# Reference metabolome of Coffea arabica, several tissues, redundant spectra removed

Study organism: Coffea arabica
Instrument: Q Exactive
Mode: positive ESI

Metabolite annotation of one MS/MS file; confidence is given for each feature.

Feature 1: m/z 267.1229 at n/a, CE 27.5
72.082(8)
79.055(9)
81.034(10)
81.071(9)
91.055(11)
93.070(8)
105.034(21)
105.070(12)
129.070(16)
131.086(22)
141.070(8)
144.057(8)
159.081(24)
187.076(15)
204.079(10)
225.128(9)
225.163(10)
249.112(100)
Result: Ion C14H19O5+, likely [M+H]+ of C14H18O5; structure open.
Annotated peaks: m/z 79.055 C6H7+ (loss of C8H12O5); m/z 81.034 C5H5O+ (loss of C9H14O4); m/z 81.071 C6H9+ (loss of C8H10O5); m/z 91.055 C7H7+ (loss of C7H12O5); m/z 93.070 C7H9+ (loss of C7H10O5); m/z 105.034 C7H5O+ (loss of C7H14O4); m/z 105.070 C8H9+ (loss of C6H10O5); m/z 129.070 C10H9+ (loss of C4H10O5); m/z 131.086 C10H11+ (loss of C4H8O5); m/z 141.070 C11H9+ (loss of C3H10O5); m/z 159.081 C11H11O+ (loss of C3H8O4); m/z 187.076 C12H11O2+ (loss of C2H8O3); m/z 249.112 C14H17O4+ (loss of H2O)

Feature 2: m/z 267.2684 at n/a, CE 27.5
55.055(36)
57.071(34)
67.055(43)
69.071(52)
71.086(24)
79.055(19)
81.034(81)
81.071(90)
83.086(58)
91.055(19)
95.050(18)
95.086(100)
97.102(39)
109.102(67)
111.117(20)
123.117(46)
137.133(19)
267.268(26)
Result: Ion C18H35O+, likely [M+H]+ of C18H34O; structure open.
Annotated peaks: m/z 55.055 C4H7+; m/z 57.071 C4H9+; m/z 67.055 C5H7+; m/z 69.071 C5H9+ (loss of C13H26O); m/z 71.086 C5H11+ (loss of C13H24O); m/z 79.055 C6H7+ (loss of C12H28O); m/z 81.071 C6H9+ (loss of C12H26O); m/z 83.086 C6H11+ (loss of C12H24O); m/z 95.086 C7H11+ (loss of C11H24O); m/z 97.102 C7H13+ (loss of C11H22O); m/z 109.102 C8H13+ (loss of C10H22O); m/z 111.117 C8H15+ (loss of C10H20O); m/z 123.117 C9H15+ (loss of C9H20O); m/z 137.133 C10H17+ (loss of C8H18O); m/z 267.268 C18H35O+ (precursor)

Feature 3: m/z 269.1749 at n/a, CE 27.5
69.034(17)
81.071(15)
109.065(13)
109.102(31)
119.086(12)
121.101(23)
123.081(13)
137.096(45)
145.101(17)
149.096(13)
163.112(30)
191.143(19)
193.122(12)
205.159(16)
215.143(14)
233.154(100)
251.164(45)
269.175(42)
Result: Composition C15H25O4+; not identified further.
Annotated peaks: m/z 69.034 C4H5O+; m/z 81.071 C6H9+ (loss of C9H16O4); m/z 109.065 C7H9O+ (loss of C8H16O3); m/z 109.102 C8H13+ (loss of C7H12O4); m/z 119.086 C9H11+ (loss of C6H14O4); m/z 121.101 C9H13+ (loss of C6H12O4); m/z 123.081 C8H11O+ (loss of C7H14O3); m/z 137.096 C9H13O+ (loss of C6H12O3); m/z 145.101 C11H13+ (loss of C4H12O4); m/z 149.096 C10H13O+ (loss of C5H12O3); m/z 163.112 C11H15O+ (loss of C4H10O3); m/z 191.143 C13H19O+ (loss of C2H6O3); m/z 193.122 C12H17O2+ (loss of C3H8O2); m/z 205.159 C14H21O+ (loss of CH2O2 + H2O); m/z 215.143 C15H19O+ (loss of 3 H2O); m/z 233.154 C15H21O2+ (loss of 2 H2O); m/z 251.164 C15H23O3+ (loss of H2O); m/z 269.175 C15H25O4+ (precursor)

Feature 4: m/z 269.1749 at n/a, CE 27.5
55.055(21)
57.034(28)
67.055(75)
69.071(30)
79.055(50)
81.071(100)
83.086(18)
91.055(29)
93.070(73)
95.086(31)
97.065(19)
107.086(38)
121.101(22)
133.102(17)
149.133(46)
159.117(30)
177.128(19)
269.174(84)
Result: Composition C15H25O4+; not identified further.
Annotated peaks: m/z 55.055 C4H7+; m/z 57.034 C3H5O+; m/z 67.055 C5H7+; m/z 69.071 C5H9+; m/z 79.055 C6H7+ (loss of C9H18O4); m/z 81.071 C6H9+ (loss of C9H16O4); m/z 83.086 C6H11+ (loss of C9H14O4); m/z 91.055 C7H7+ (loss of C8H18O4); m/z 93.070 C7H9+ (loss of C8H16O4); m/z 95.086 C7H11+ (loss of C8H14O4); m/z 97.065 C6H9O+ (loss of C9H16O3); m/z 107.086 C8H11+ (loss of C7H14O4); m/z 121.101 C9H13+ (loss of C6H12O4); m/z 133.102 C10H13+ (loss of C5H12O4); m/z 149.133 C11H17+ (loss of C4H8O4); m/z 159.117 C12H15+ (loss of C3H10O4); m/z 177.128 C12H17O+ (loss of C3H8O3); m/z 269.174 C15H25O4+ (precursor)

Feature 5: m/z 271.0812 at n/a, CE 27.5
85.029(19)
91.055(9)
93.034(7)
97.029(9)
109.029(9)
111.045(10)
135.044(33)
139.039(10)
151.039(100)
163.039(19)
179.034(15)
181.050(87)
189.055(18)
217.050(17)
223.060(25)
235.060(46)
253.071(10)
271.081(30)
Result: Composition C12H15O7+; not identified further.
Annotated peaks: m/z 85.029 C4H5O2+ (loss of C8H10O5); m/z 91.055 C7H7+ (loss of C5H8O7); m/z 93.034 C6H5O+ (loss of C6H10O6); m/z 97.029 C5H5O2+ (loss of C7H10O5); m/z 109.029 C6H5O2+ (loss of C6H10O5); m/z 111.045 C6H7O2+ (loss of C6H8O5); m/z 135.044 C8H7O2+ (loss of C4H8O5); m/z 139.039 C7H7O3+ (loss of C5H8O4); m/z 151.039 C8H7O3+ (loss of C4H8O4); m/z 163.039 C9H7O3+ (loss of C3H8O4); m/z 179.034 C9H7O4+ (loss of C3H8O3); m/z 181.050 C9H9O4+ (loss of C3H6O3); m/z 189.055 C11H9O3+ (loss of CH6O4); m/z 217.050 C12H9O4+ (loss of 3 H2O); m/z 223.060 C11H11O5+ (loss of CH4O2); m/z 235.060 C12H11O5+ (loss of 2 H2O); m/z 253.071 C12H13O6+ (loss of H2O); m/z 271.081 C12H15O7+ (precursor)
